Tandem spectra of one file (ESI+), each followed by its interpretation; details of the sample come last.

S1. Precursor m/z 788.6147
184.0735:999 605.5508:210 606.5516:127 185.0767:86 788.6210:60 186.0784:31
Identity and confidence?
Lipid: PC 36:1 (C44H86NO8P, [M+H]+). It comes off at 476 s.

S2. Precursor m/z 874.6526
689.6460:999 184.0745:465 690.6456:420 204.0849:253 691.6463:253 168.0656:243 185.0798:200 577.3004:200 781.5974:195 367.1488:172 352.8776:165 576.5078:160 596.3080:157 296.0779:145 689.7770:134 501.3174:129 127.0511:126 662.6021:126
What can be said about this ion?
Fragments are those of a phosphatidylserine. Mass fits PS 42:1, C48H92NO10P, as [M+H]+. It comes off at 479 s.

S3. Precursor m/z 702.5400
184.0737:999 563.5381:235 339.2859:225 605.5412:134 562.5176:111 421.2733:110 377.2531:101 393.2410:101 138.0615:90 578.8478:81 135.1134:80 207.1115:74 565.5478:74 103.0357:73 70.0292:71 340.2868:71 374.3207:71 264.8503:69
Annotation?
Precursor ion composition C39H77NO7P+; no structure assigned. It comes off at 494 s.

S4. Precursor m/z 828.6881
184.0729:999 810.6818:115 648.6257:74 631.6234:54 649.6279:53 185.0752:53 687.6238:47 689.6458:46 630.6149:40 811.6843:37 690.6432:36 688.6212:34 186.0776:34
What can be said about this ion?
ether phosphatidylcholine; PC O-40:2; C48H94NO7P; [M+H]+. Sum composition; the individual chains are not resolved. It comes off at 506 s.

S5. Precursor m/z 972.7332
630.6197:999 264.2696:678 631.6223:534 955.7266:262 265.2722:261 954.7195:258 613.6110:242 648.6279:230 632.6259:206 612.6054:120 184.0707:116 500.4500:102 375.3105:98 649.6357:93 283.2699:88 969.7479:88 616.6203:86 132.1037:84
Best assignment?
C54H102NO13+; most likely C54H101NO13 as [M+H]+. No structure assigned. It comes off at 541 s.

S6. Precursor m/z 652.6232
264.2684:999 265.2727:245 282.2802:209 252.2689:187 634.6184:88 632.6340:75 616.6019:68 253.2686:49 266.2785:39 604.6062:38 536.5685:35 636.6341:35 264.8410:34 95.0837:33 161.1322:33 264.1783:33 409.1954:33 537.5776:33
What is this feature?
C41H82NO4+; most likely C41H81NO4 as [M+H]+. No structure assigned. Likely class: Sphingolipids. It comes off at 635 s.

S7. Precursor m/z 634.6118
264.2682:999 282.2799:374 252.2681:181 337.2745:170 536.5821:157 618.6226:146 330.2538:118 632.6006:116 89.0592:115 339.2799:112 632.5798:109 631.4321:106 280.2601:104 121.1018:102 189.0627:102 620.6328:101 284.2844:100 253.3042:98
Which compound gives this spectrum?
Assigned ions: 282.2799 C18H36NO+, 252.2681 C17H34N+. ceramide; Cer 18:1;O2/23:1; C41H79NO3; [M+H]+. It comes off at 636 s.

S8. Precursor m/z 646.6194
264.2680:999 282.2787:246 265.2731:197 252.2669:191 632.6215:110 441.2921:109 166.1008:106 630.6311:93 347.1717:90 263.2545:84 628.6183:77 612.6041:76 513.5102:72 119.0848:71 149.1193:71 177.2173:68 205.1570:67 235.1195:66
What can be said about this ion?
Not annotated. It comes off at 640 s.

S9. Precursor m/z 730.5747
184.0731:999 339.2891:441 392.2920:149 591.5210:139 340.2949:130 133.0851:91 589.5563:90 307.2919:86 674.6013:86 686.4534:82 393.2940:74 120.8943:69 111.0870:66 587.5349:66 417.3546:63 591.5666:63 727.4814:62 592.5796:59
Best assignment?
Composition C41H81NO7P+; not identified further. It comes off at 678 s.

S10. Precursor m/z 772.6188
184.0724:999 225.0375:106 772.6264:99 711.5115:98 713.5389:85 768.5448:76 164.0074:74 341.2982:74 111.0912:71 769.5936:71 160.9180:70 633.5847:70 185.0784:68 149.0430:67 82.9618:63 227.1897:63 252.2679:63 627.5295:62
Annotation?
Fragments: 633.5847 C41H77O4+, 252.2679 C17H34N+. [M+H]+ of PC O-36:2, C44H86NO7P (rule-based lipid annotation). Only the total of carbons and double bonds is known. It comes off at 705 s.

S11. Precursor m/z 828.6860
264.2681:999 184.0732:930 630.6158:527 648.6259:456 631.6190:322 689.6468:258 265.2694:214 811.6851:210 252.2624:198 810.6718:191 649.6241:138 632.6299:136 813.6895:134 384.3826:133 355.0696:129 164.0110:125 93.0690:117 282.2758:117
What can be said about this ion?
Level 3: PC O-40:2 | C48H94NO7P | [M+H]+. It comes off at 755 s.

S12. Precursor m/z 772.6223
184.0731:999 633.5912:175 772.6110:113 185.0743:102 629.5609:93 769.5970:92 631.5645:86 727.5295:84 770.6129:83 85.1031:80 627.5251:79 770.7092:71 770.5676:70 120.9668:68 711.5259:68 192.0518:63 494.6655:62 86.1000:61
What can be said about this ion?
Level 3: PC O-36:2 | C44H86NO7P | [M+H]+. It comes off at 786 s.

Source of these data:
Organism or sample type: Homo sapiens sputum microbiota with fermented food microbes
Acquired on: maXis
This injection: material: cystic fibrosis sputum; treatment: co-culture with fermented food FF13
Dataset: CF Sputum vs. Food
